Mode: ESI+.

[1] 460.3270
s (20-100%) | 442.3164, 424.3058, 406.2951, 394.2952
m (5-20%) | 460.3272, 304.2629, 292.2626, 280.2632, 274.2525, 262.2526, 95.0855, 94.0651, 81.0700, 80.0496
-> Likely formula C24H45NO7 ([M+H]+, ion C24H46NO7+). (p = 0.70). Eluted at 4.6 min.
Assigned peaks: 80.0496 = C5H6N+; 81.0700 = C6H9+; 94.0651 = C6H8N+; 95.0855 = C7H11+; 262.2526 = C18H32N+; 280.2632 = C18H34NO+; 292.2626 = C19H34NO+; 394.2952 = C23H40NO4+ (CH6O3 lost); 406.2951 = C24H40NO4+ (3 H2O lost); 424.3058 = C24H42NO5+ (2 H2O lost); 442.3164 = C24H44NO6+ (H2O lost); 460.3272 = precursor

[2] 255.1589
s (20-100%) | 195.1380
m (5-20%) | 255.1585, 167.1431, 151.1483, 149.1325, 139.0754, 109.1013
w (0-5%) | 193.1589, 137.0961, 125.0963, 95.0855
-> The ion is C14H23O4+. (p = 0.99). Eluted at 4.2 min.
Assigned peaks: 95.0855 = C7H11+; 109.1013 = C8H13+; 125.0963 = C8H13O+; 137.0961 = C9H13O+; 139.0754 = C8H11O2+; 149.1325 = C11H17+; 151.1483 = C11H19+; 167.1431 = C11H19O+ (C3H4O3 lost); 195.1380 = C12H19O2+ (C2H4O2 lost); 255.1585 = precursor

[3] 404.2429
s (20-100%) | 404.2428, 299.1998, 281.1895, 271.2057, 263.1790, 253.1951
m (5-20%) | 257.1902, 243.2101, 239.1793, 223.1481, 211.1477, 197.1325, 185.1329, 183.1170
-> The ion is C23H34NO5+. (p = 0.96). Eluted at 4.1 min.
Assigned peaks: 183.1170 = C14H15+; 185.1329 = C14H17+; 197.1325 = C15H17+; 211.1477 = C16H19+; 223.1481 = C17H19+; 239.1793 = C18H23+; 243.2101 = C18H27+; 253.1951 = C19H25+; 257.1902 = C18H25O+; 263.1790 = C20H23+; 271.2057 = C19H27O+; 281.1895 = C20H25O+; 299.1998 = C20H27O2+; 404.2428 = precursor

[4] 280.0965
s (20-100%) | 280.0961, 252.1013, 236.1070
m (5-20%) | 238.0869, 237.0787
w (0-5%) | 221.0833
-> Best ion formula, uncertain: C17H14NO3+. (p = 0.69). Eluted at 4.4 min.
Assigned peaks: 236.1070 = C16H14NO+ (CO2 lost); 238.0869 = C15H12NO2+ (C2H2O lost); 252.1013 = C16H14NO2+ (CO lost); 280.0961 = precursor

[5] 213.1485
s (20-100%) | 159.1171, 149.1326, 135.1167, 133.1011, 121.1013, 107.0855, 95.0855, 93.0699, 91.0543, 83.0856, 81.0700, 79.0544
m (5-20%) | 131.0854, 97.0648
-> The ion is C12H21O3+. (p = 1.00). Eluted at 3.8 min.
Assigned peaks: 79.0544 = C6H7+; 81.0700 = C6H9+; 83.0856 = C6H11+; 91.0543 = C7H7+; 93.0699 = C7H9+; 95.0855 = C7H11+; 97.0648 = C6H9O+; 107.0855 = C8H11+; 121.1013 = C9H13+ (C3H8O3 lost); 131.0854 = C10H11+ (C2H10O3 lost); 133.1011 = C10H13+ (C2H8O3 lost); 135.1167 = C10H15+ (C2H6O3 lost); 149.1326 = C11H17+ (CH2O2 + H2O lost); 159.1171 = C12H15+ (3 H2O lost)

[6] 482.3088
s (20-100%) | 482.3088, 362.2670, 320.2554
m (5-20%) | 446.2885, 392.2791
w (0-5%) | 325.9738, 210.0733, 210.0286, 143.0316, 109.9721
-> The ion is C24H45NNaO7+. Another ion of the same compound would help confirm this. (p = 0.94). Eluted at 4.6 min.
Assigned peaks: 143.0316 = C4H8NaO4+; 210.0733 = C8H13NNaO4+; 320.2554 = C18H35NNaO2+; 362.2670 = C20H37NNaO3+; 482.3088 = precursor

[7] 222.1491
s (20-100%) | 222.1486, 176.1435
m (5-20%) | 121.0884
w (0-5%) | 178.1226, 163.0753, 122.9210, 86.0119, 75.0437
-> The ion is C13H20NO2+. Class: Carboxylic acids and derivatives. (p = 0.99). Eluted at 4.5 min.
Assigned peaks: 121.0884 = C8H11N+•; 163.0753 = C10H11O2+ (C3H9N lost); 176.1435 = C12H18N+ (CH2O2 lost); 178.1226 = C11H16NO+ (C2H4O lost); 222.1486 = precursor

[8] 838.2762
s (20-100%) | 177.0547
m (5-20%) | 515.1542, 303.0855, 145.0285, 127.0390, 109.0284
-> [M+NH4]+ of C38H44O20: Smiglaside C (Not validated), COc1cc(C=CC(=O)OCC2OC(CO)(OC3OC(COC(C)=O)C(OC(C)=O)C(O)C3OC(C)=O)C(OC(=O)C=Cc3ccc(O)c(OC)c3)C2O)ccc1O, or an isomer much like it. Class: Carboxylic acids and derivatives. (p = 0.99). Eluted at 3.7 min.
Assigned peaks: 109.0284 = C6H5O2+; 127.0390 = C6H7O3+; 145.0285 = C9H5O2+; 177.0547 = C10H9O3+; 303.0855 = C16H15O6+; 515.1542 = C26H27O11+
Structure candidates for C38H44O20 [M+NH4]+, most likely first: Smiglaside C (Not validated), COc1cc(C=CC(=O)OCC2OC(CO)(OC3OC(COC(C)=O)C(OC(C)=O)C(O)C3OC(C)=O)C(OC(=O)C=Cc3ccc(O)c(OC)c3)C2O)ccc1O, p=0.35; COc1cc(C=CC(=O)OCC2OC(COC(C)=O)(OC3OC(COC(C)=O)C(O)C(O)C3O)C(OC(=O)C=Cc3ccc(O)c(OC)c3)C2OC(C)=O)ccc1O, p=0.03; not listed, p=0.62

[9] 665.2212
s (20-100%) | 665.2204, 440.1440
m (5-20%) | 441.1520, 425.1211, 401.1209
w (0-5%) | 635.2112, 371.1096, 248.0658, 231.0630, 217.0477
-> Likely formula C33H38O13 ([M+Na]+, ion C33H38NaO13+). Class: Furanoid lignans. (p = 0.99). Eluted at 3.7 min.
Assigned peaks: 217.0477 = C10H10NaO4+; 231.0630 = C11H12NaO4+; 401.1209 = C19H22NaO8+; 440.1440 = C22H25NaO8+•; 441.1520 = C22H26NaO8+; 665.2204 = precursor
Structure candidates for C33H38O13 [M+Na]+, most likely first: HDPP-syringaresinol, COc1cc(C(=O)C(CO)Oc2c(OC)cc(C3OCC4C(c5cc(OC)c(O)c(OC)c5)OCC34)cc2OC)cc(OC)c1O (in silico), p=0.23; not listed, p=0.77

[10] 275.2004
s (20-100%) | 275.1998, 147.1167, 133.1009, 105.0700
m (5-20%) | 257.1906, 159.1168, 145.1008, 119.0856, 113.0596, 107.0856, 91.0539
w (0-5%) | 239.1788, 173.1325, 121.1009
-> The ion is C18H27O2+. Class: Fatty Acyls. (p = 1.00). Eluted at 4.0 min.
Assigned peaks: 91.0539 = C7H7+; 105.0700 = C8H9+; 107.0856 = C8H11+; 113.0596 = C6H9O2+; 119.0856 = C9H11+; 121.1009 = C9H13+; 133.1009 = C10H13+; 145.1008 = C11H13+; 147.1167 = C11H15+; 159.1168 = C12H15+; 173.1325 = C13H17+; 239.1788 = C18H23+ (2 H2O lost); 257.1906 = C18H25O+ (H2O lost); 275.1998 = precursor

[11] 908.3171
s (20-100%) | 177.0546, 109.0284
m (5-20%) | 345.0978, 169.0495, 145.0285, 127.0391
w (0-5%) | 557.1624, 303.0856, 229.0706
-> Likely formula C42H50O21 ([M+NH4]+, ion C42H54NO21+). Class: Carboxylic acids and derivatives. (p = 0.91). Eluted at 4.2 min.
Assigned peaks: 109.0284 = C6H5O2+; 127.0391 = C6H7O3+; 145.0285 = C9H5O2+; 169.0495 = C8H9O4+; 177.0546 = C10H9O3+; 229.0706 = C10H13O6+; 303.0856 = C16H15O6+; 345.0978 = C18H17O7+

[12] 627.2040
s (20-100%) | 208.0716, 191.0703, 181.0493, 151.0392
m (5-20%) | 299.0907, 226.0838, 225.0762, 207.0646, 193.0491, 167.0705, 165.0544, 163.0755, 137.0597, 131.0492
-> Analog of HDPP-syringaresinol (COc1cc(C(=O)C(CO)Oc2c(OC)cc(C3OCC4C(c5cc(OC)c(O)c(OC)c5)OCC34)cc2OC)cc(OC)c1O); mass difference -16.0313, -CH4. That gives C32H34O13 ([M+H]+). The link is tentative. Eluted at 3.7 min.
Assigned peaks: 131.0492 = C9H7O+; 137.0597 = C8H9O2+; 151.0392 = C8H7O3+; 163.0755 = C10H11O2+; 165.0544 = C9H9O3+; 167.0705 = C9H11O3+; 181.0493 = C9H9O4+; 191.0703 = C11H11O3+; 193.0491 = C10H9O4+; 207.0646 = C11H11O4+; 225.0762 = C11H13O5+; 226.0838 = C11H14O5+•

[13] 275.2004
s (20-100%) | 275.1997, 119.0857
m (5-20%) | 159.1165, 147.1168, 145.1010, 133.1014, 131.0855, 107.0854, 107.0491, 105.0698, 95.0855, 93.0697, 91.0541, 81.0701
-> The ion is C18H27O2+. Class: Fatty Acyls. (p = 1.00). Eluted at 4.5 min.
Assigned peaks: 81.0701 = C6H9+; 91.0541 = C7H7+; 93.0697 = C7H9+; 95.0855 = C7H11+; 105.0698 = C8H9+; 107.0491 = C7H7O+; 107.0854 = C8H11+; 119.0857 = C9H11+; 131.0855 = C10H11+; 133.1014 = C10H13+; 145.1010 = C11H13+; 147.1168 = C11H15+; 159.1165 = C12H15+; 275.1997 = precursor

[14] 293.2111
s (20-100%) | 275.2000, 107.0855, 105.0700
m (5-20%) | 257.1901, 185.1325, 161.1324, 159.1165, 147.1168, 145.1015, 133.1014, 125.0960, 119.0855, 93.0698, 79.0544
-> The ion is C18H29O3+. (p = 0.98). Eluted at 4.1 min.
Assigned peaks: 79.0544 = C6H7+; 93.0698 = C7H9+; 105.0700 = C8H9+; 107.0855 = C8H11+; 119.0855 = C9H11+; 125.0960 = C8H13O+; 133.1014 = C10H13+; 145.1015 = C11H13+; 147.1168 = C11H15+; 159.1165 = C12H15+; 161.1324 = C12H17+; 257.1901 = C18H25O+ (2 H2O lost); 275.2000 = C18H27O2+ (H2O lost)

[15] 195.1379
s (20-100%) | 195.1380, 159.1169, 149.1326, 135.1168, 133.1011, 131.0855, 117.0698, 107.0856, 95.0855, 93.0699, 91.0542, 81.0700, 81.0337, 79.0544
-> The ion is C12H19O2+. (p = 1.00). Eluted at 4.1 min.
Assigned peaks: 79.0544 = C6H7+; 81.0337 = C5H5O+; 81.0700 = C6H9+; 91.0542 = C7H7+; 93.0699 = C7H9+; 95.0855 = C7H11+; 107.0856 = C8H11+ (C4H8O2 lost); 117.0698 = C9H9+ (C3H10O2 lost); 131.0855 = C10H11+ (C2H8O2 lost); 133.1011 = C10H13+ (C2H6O2 lost); 135.1168 = C10H15+ (C2H4O2 lost); 149.1326 = C11H17+ (CH2O2 lost); 159.1169 = C12H15+ (2 H2O lost); 195.1380 = precursor

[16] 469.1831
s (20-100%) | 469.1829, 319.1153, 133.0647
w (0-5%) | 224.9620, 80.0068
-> The ion is C24H30NaO8+. (p = 0.92). Eluted at 4.5 min.
Assigned peaks: 133.0647 = C9H9O+; 319.1153 = C15H20NaO6+; 469.1829 = precursor
Structure candidates for C24H30O8 [M+Na]+, most likely first: CC=Cc1cc(OC)c(OC(C)C(OC(C)=O)c2cc(OC)c(O)c(OC)c2)c(OC)c1, p=0.10; not listed, p=0.90

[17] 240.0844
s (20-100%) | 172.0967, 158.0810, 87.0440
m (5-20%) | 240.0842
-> Likely formula C9H15NO5 ([M+Na]+, ion C9H15NNaO5+). Class: Carboxylic acids and derivatives. Another ion of the same compound would help confirm this. (p = 0.92). Eluted at 4.3 min.
Assigned peaks: 87.0440 = C4H7O2+; 158.0810 = C7H12NO3+ (C2H3NaO2 lost); 172.0967 = C8H14NO3+ (CHNaO2 lost); 240.0842 = precursor

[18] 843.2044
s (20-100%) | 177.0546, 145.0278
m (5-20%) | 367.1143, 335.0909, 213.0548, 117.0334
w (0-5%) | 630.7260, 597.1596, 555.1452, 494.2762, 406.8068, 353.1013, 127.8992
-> Unknown. Eluted at 3.9 min.

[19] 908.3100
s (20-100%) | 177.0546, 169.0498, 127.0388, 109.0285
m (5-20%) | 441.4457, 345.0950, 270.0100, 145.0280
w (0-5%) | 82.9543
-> Unassigned. Eluted at 4.2 min.

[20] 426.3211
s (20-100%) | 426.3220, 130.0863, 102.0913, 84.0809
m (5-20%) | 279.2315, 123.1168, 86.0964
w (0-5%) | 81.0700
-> Best ion formula, uncertain: C24H44NO5+. Class: Carboxylic acids and derivatives. (p = 0.78). Eluted at 4.3 min.
Assigned peaks: 81.0700 = C6H9+; 84.0809 = C5H10N+; 86.0964 = C5H12N+; 102.0913 = C5H12NO+; 123.1168 = C9H15+; 130.0863 = C6H12NO2+; 279.2315 = C18H31O2+; 426.3220 = precursor

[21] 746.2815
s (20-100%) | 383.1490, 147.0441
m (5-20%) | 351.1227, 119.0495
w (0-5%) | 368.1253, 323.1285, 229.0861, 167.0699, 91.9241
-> Likely formula C40H40O13 ([M+NH4]+, ion C40H44NO13+). (p = 0.99). Eluted at 4.4 min.
Assigned peaks: 119.0495 = C8H7O+; 147.0441 = C9H7O2+; 229.0861 = C14H13O3+; 323.1285 = C20H19O4+; 351.1227 = C21H19O5+; 383.1490 = C22H23O6+
Structure candidates for C40H40O13 [M+NH4]+, most likely first: COc1cc(C2OC(c3cc(OC)c(O)c(OC)c3)C(COC(=O)C=Cc3ccc(O)cc3)C2COC(=O)C=Cc2ccc(O)cc2)cc(OC)c1O, p=0.30; COc1cc(C2OC(c3cc(OC)c(O)c(OC)c3)C(COC(=O)C=Cc3ccc(O)cc3)C2COC(=O)C=Cc2ccc(O)cc2)cc(CO)c1O, p=0.07; not listed, p=0.63

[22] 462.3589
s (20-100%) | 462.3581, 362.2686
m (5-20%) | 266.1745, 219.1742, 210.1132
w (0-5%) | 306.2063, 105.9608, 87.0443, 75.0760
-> Likely formula C28H47NO4 ([M+H]+, ion C28H48NO4+). (p = 0.97). Eluted at 4.4 min.
Assigned peaks: 87.0443 = C4H7O2+; 210.1132 = C11H16NO3+; 219.1742 = C15H23O+; 266.1745 = C15H24NO3+; 306.2063 = C18H28NO3+; 362.2686 = C22H36NO3+; 462.3581 = precursor
Structure candidates for C28H47NO4 [M+H]+, most likely first: CC(C)(C)c1cc(CCC(=O)OCCN2C(C)(C)CC(O)CC2(C)C)cc(C(C)(C)C)c1O (in silico), p=0.21; CC(C)(C)c1cc(CCC(=O)OC2CC(C)(C)N(CCO)C(C)(C)C2)cc(C(C)(C)C)c1O, p=0.04; CCCCc1cc(CCC(=O)OCCN2C(C)(C)CC(O)CC2(C)C)cc(CCCC)c1O, p=0.04; not listed, p=0.71

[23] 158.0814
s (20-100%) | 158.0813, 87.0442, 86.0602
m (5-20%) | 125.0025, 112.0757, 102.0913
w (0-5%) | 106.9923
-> The ion is C7H12NO3+. (p = 0.98). Eluted at 4.5 min.
Assigned peaks: 86.0602 = C4H8NO+ (C3H4O2 lost); 87.0442 = C4H7O2+ (C3H5NO lost); 102.0913 = C5H12NO+ (C2O2 lost); 112.0757 = C6H10NO+ (CH2O2 lost); 158.0813 = precursor

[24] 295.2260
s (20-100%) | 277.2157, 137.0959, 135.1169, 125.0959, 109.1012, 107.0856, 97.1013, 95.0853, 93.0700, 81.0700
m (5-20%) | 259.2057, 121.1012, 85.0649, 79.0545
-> The ion is C18H31O3+. Class: Fatty Acyls. (p = 1.00). Eluted at 4.2 min.
Assigned peaks: 79.0545 = C6H7+; 81.0700 = C6H9+; 85.0649 = C5H9O+; 93.0700 = C7H9+; 95.0853 = C7H11+; 97.1013 = C7H13+; 107.0856 = C8H11+; 109.1012 = C8H13+; 121.1012 = C9H13+; 125.0959 = C8H13O+; 135.1169 = C10H15+; 137.0959 = C9H13O+; 259.2057 = C18H27O+ (2 H2O lost); 277.2157 = C18H29O2+ (H2O lost)

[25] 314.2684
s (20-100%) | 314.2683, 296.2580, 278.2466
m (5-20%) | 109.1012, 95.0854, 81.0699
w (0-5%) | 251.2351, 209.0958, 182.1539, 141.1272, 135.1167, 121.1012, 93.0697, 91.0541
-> The ion is C18H36NO3+. (p = 0.99). Eluted at 4.0 min.
Assigned peaks: 81.0699 = C6H9+; 91.0541 = C7H7+; 93.0697 = C7H9+; 95.0854 = C7H11+; 109.1012 = C8H13+; 121.1012 = C9H13+; 135.1167 = C10H15+; 141.1272 = C9H17O+; 182.1539 = C11H20NO+; 278.2466 = C18H32NO+ (2 H2O lost); 296.2580 = C18H34NO2+ (H2O lost); 314.2683 = precursor

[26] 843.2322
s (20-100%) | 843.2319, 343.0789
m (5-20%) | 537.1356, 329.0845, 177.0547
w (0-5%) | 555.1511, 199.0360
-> [M+Na]+ of C38H44O20: Smiglaside C (Not validated), COc1cc(C=CC(=O)OCC2OC(CO)(OC3OC(COC(C)=O)C(OC(C)=O)C(O)C3OC(C)=O)C(OC(=O)C=Cc3ccc(O)c(OC)c3)C2O)ccc1O, or an isomer much like it. Class: Carboxylic acids and derivatives. (p = 0.93). Eluted at 3.7 min.
Assigned peaks: 177.0547 = C10H9O3+; 329.0845 = C12H18NaO9+; 343.0789 = C16H16NaO7+; 537.1356 = C26H26NaO11+; 843.2319 = precursor
Structure candidates for C38H44O20 [M+Na]+, most likely first: Smiglaside C (Not validated), COc1cc(C=CC(=O)OCC2OC(CO)(OC3OC(COC(C)=O)C(OC(C)=O)C(O)C3OC(C)=O)C(OC(=O)C=Cc3ccc(O)c(OC)c3)C2O)ccc1O, p=0.42; COc1cc(C=CC(=O)OCC2OC(COC(C)=O)(OC3OC(COC(C)=O)C(O)C(O)C3OC(C)=O)C(OC(=O)C=Cc3ccc(O)c(OC)c3)C2O)ccc1O, p=0.04; not listed, p=0.54

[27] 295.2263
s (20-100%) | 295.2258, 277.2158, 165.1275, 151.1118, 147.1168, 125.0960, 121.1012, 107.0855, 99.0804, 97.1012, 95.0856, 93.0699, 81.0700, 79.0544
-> The ion is C18H31O3+. Class: Fatty Acyls. May be an in-source fragment. (p = 1.00). Eluted at 3.8 min.
Assigned peaks: 79.0544 = C6H7+; 81.0700 = C6H9+; 93.0699 = C7H9+; 95.0856 = C7H11+; 97.1012 = C7H13+; 99.0804 = C6H11O+; 107.0855 = C8H11+; 121.1012 = C9H13+; 125.0960 = C8H13O+; 147.1168 = C11H15+; 151.1118 = C10H15O+; 165.1275 = C11H17O+; 277.2158 = C18H29O2+ (H2O lost); 295.2258 = precursor

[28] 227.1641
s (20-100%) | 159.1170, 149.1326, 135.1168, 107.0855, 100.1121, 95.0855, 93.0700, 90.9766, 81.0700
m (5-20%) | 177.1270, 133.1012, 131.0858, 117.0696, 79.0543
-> The ion is C13H23O3+. (p = 1.00). Eluted at 4.3 min.
Assigned peaks: 79.0543 = C6H7+; 81.0700 = C6H9+; 93.0700 = C7H9+; 95.0855 = C7H11+; 107.0855 = C8H11+; 117.0696 = C9H9+; 131.0858 = C10H11+ (C3H12O3 lost); 133.1012 = C10H13+ (C3H10O3 lost); 135.1168 = C10H15+ (C3H8O3 lost); 149.1326 = C11H17+ (C2H6O3 lost); 159.1170 = C12H15+ (CH8O3 lost); 177.1270 = C12H17O+ (CH6O2 lost)

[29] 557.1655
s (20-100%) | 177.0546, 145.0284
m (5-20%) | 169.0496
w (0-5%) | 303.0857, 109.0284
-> The ion is C28H29O12+. Class: Cinnamic acids and derivatives. (p = 0.91). Eluted at 4.2 min.
Assigned peaks: 145.0284 = C9H5O2+; 169.0496 = C8H9O4+; 177.0546 = C10H9O3+

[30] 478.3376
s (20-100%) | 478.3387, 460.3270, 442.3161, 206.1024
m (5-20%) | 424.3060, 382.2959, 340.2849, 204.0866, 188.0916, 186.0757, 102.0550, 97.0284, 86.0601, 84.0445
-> Likely formula C24H47NO8 ([M+H]+, ion C24H48NO8+). (p = 0.96). Eluted at 4.5 min.
Assigned peaks: 84.0445 = C4H6NO+; 86.0601 = C4H8NO+; 97.0284 = C5H5O2+; 102.0550 = C4H8NO2+; 186.0757 = C8H12NO4+; 188.0916 = C8H14NO4+; 204.0866 = C8H14NO5+; 206.1024 = C8H16NO5+; 340.2849 = C20H38NO3+; 382.2959 = C22H40NO4+ (C2H8O4 lost); 424.3060 = C24H42NO5+ (3 H2O lost); 442.3161 = C24H44NO6+ (2 H2O lost); 460.3270 = C24H46NO7+ (H2O lost); 478.3387 = precursor

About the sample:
Species: Zea mays, Bacillus subtilis
Instrument: Q-Exactive
Study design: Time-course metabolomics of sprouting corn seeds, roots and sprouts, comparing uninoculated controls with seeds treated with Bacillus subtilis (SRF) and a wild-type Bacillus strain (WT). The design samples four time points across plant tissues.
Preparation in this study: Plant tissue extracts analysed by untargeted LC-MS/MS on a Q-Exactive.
Material: seed
Time: time point T1
Data set: Corn Time Laps II
